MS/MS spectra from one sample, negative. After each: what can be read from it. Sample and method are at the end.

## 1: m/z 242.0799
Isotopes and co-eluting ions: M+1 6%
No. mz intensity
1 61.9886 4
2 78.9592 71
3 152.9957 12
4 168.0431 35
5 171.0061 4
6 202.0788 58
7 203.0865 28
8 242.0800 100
The ion is C7H17NO6P-. Estimated probability 1.00. Eluted at 6.9 min. Energy setting: 33.

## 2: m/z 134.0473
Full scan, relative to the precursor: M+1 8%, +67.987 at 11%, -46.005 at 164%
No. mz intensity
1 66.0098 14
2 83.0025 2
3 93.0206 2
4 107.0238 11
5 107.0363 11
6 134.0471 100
The ion is C5H4N5-. Estimated probability 1.00. Eluted at 6.8 min. Energy setting: 33.

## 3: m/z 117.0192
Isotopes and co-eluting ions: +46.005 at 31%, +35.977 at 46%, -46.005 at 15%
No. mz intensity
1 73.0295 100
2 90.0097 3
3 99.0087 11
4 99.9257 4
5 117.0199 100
Fragment formulas: 99.0087 C4H3O3-, 73.0295 C3H5O2-. The ion is C4H5O4-. Estimated probability 1.00. Eluted at 6.8 min. Energy setting: 33.

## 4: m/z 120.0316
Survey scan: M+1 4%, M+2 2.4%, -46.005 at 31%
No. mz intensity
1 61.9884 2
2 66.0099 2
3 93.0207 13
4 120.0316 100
The ion is C4H2N5-. Estimated probability 1.00. Eluted at 6.9 min. Energy setting: 33.

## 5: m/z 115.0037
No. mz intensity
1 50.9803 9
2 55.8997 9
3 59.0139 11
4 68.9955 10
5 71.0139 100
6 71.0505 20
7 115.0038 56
The ion is C4H3O4-. Estimated probability 1.00. Eluted at 6.9 min. Energy setting: 33.

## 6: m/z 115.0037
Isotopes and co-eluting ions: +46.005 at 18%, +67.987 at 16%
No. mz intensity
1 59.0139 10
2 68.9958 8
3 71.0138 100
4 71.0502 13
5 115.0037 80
Fragment formulas: 71.0138 C3H3O2-, 59.0139 C2H3O2-. The ion is C4H3O4-. Estimated probability 1.00. Eluted at 7.0 min. Energy setting: 33.

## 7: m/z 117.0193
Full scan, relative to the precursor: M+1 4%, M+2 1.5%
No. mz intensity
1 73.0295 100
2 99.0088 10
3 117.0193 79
The ion is C4H5O4-. Estimated probability 1.00. Eluted at 6.9 min. Energy setting: 33.

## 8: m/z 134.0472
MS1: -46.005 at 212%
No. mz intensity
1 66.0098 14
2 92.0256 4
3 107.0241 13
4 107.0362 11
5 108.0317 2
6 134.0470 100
The ion is C5H4N5-. Estimated probability 1.00. Eluted at 6.9 min. Energy setting: 33.

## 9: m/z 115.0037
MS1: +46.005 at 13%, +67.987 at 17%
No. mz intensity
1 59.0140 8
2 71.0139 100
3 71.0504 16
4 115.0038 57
The ion is C4H3O4-. Estimated probability 1.00. Eluted at 6.8 min. Energy setting: 33.

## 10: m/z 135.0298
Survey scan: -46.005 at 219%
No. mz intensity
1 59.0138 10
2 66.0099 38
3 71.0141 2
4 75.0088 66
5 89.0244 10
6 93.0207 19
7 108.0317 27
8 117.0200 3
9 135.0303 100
The ion is C4H7O5-. Estimated probability 0.97. Eluted at 7.0 min. Energy setting: 33.

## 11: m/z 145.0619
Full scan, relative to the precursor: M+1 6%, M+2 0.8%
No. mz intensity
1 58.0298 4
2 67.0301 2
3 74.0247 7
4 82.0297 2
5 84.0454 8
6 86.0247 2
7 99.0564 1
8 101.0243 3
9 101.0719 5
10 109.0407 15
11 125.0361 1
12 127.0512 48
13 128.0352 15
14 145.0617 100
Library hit: Glutamine; C5H10N2O3; [M-H]-; C(N)(CCC(N)=O)C(=O)O. The spectrum does not separate it from Ala-gly (CC(N)C(=O)NCC(=O)O). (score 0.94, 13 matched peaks). Eluted at 6.9 min. Energy setting: 33.

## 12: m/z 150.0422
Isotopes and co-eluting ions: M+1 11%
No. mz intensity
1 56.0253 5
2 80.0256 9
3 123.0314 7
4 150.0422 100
Fragments: 123.0314 C4H3N4O-, 80.0256 C3H2N3-. C5H4N5O-; most likely C5H5N5O as [M-H]-. No structure assigned. Estimated probability 0.98. Eluted at 6.8 min. Energy setting: 33.
Structure candidates for C5H5N5O [M-H]-, most likely first: 8-Oxo-adenine, Nc1ncnc2nc(O)[nH]c12: 0.36 | N-(5-amino-1H-imidazol-4-yl)-1-cyanoformamide, N#CC(=O)Nc1nc[nH]c1N: 0.05 | 6-amino-6,9-dihydropurin-8-one, NC1N=CN=C2NC(=O)N=C21: 0.04 | other: 0.55

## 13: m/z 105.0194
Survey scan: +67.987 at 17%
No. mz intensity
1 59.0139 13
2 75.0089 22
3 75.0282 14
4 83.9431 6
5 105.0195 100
Fragments: 75.0089 C2H3O3-, 59.0139 C2H3O2-. The ion is C3H5O4-. Estimated probability 1.00. Eluted at 6.9 min. Energy setting: 33.

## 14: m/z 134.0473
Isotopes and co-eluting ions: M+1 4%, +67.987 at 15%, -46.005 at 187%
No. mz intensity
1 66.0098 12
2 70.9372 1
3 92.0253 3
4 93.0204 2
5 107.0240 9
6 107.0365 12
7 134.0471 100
Fragment formulas: 107.0365 C4H3N4-, 92.0253 C4H2N3-. The ion is C5H4N5-. Estimated probability 1.00. Eluted at 6.7 min. Energy setting: 33.

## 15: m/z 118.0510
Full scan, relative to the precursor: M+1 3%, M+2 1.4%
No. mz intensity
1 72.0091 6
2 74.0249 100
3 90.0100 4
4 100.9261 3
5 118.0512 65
threonine, CC(O)C(N)C(=O)O; C4H9NO3, [M-H]-. No standard was run. Class: Carboxylic acids and derivatives. Estimated probability 0.92. Eluted at 6.8 min. Energy setting: 33.
Structure candidates for C4H9NO3 [M-H]-, most likely first: threonine, CC(O)C(N)C(=O)O: 0.92 | other: 0.08

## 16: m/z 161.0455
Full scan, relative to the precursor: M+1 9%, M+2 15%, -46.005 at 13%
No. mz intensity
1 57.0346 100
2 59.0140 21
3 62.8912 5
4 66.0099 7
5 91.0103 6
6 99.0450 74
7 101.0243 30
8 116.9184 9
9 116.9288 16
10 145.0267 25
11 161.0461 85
Main product ions: 101.0243 C4H5O3-, 99.0450 C5H7O2-, 59.0140 C2H3O2-, 57.0346 C3H5O-. The ion is C6H9O5-. Class: Fatty Acyls. Estimated probability 1.00. Eluted at 6.8 min. Energy setting: 33.

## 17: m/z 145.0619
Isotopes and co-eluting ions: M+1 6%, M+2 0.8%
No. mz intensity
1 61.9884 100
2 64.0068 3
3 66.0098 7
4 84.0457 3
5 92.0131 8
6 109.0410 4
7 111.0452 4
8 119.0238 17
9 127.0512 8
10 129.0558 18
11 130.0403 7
Peaks explained: 127.0512 C5H7N2O2-, 109.0410 C5H5N2O-. The ion is C5H9N2O3-. Estimated probability 1.00. Eluted at 6.9 min. Energy setting: 33.

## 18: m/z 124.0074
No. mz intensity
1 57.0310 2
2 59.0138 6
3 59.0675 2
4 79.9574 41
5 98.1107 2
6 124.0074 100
C2H6NO3S-; most likely C2H7NO3S as [M-H]-. No structure assigned. Estimated probability 0.98. Eluted at 6.8 min. Energy setting: 33.
Structure candidates for C2H7NO3S [M-H]-, most likely first: Taurine, NCCS(=O)(=O)O: 0.48 | dimethylsulfamic acid, CN(C)S(=O)(=O)O: 0.04 | other: 0.48

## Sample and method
Mass spectrometer: Thermo Orbitrap Exploris 120
Run type: pooled QC
Run details: chromatography: HILIC; ACQUITY UPLC BEH Amide (150 x 2.1 mm, 1.7 μm); material: Colon
Title: The colon tissues from TIGARf/f mice,DSS-induced TIGARf/f mice,TIGARf/fVil1-Cre mice and DSS-induced TIGARf/fVil1-Cre mice
